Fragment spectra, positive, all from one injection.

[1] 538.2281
[137.060,100] C8H9O2+
[161.059,23] C10H9O2+
[175.075,35] C11H11O2+
[193.086,10] C11H13O3+
[205.087,9] C12H13O3+
[279.101,16] C18H15O3+
[291.101,10] C19H15O3+
[311.127,70] C19H19O4+
[323.127,22]
[341.138,24] C20H21O5+
Annotation: Level 3: C26H32O11 | [M+NH4]+ | Dehydrodiconiferyl alcohol 4-O-beta-D-glucopyranoside or isomer | COc1cc(C2Oc3c(OC)cc(C=CCO)cc3C2CO)ccc1OC1OC(CO)C(O)C(O)C1O. RT = 265 s

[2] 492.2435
[85.029,15] C4H5O2+
[105.018,17] C3H5O4+
[127.039,20] C6H7O3+
[133.101,23] C10H13+
[145.049,11] C6H9O4+
[147.117,11] C11H15+
[173.132,25] C13H17+
[191.143,57] C13H19O+
[209.153,100] C13H21O2+
[227.164,94] C13H23O3+
Annotation: Likely formula C22H34O11 ([M+NH4]+, ion C22H38NO11+). Estimated probability 0.99. RT = 288 s

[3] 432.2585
[95.086,10] C7H11+
[113.060,8] C6H9O2+
[123.080,8] C8H11O+
[135.117,8] C10H15+
[149.096,13] C10H13O+
[161.132,8] C12H17+
[163.111,11] C11H15O+
[189.127,12] C13H17O+
[207.138,100] C13H19O2+
[225.148,7] C13H21O3+
Annotation: Likely formula C21H34O8 ([M+NH4]+, ion C21H38NO8+). Estimated probability 0.95. RT = 236 s

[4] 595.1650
[325.070,80] C18H13O6+
[337.070,42] C19H13O6+
[379.080,81]
[391.080,45]
[409.090,73]
[421.091,40]
[427.101,71] C22H19O9+
[439.103,71]
[457.112,100] C23H21O10+
[523.122,40] C27H23O11+
Annotation: Vicenin 2, C27H30O15, [M+H]+, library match (level 2). SMILES O=c1cc(-c2ccc(O)cc2)oc2c(C3OC(CO)C(O)C(O)C3O)c(O)c(C3OC(CO)C(O)C(O)C3O)c(O)c12 No standard was run, so an isomer is possible. RT = 228 s

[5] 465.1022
[85.029,6] C4H5O2+
[91.040,3] C3H7O3+
[127.039,3] C6H7O3+
[257.080,9]
[285.075,5]
[303.049,100] C15H11O7+
[399.154,6]
[411.153,4]
[429.165,7]
[447.175,13]
Annotation: Formula C21H20O12, ion [M+H]+. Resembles Hyperoside (O=c1c(OC2OC(CO)C(O)C(O)C2O)c(-c2ccc(O)c(O)c2)oc2cc(O)cc(O)c12) but not peak for peak; possibly an isomer. Could also be Isoquercitroside (O=c1c(OC2OC(C(O)CO)C(O)C2O)c(-c2ccc(O)c(O)c2)oc2cc(O)cc(O)c12). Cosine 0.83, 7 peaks. RT = 233 s

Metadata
Organism or sample type: Notocactus
Acquired on: Orbitrap Fusion
Study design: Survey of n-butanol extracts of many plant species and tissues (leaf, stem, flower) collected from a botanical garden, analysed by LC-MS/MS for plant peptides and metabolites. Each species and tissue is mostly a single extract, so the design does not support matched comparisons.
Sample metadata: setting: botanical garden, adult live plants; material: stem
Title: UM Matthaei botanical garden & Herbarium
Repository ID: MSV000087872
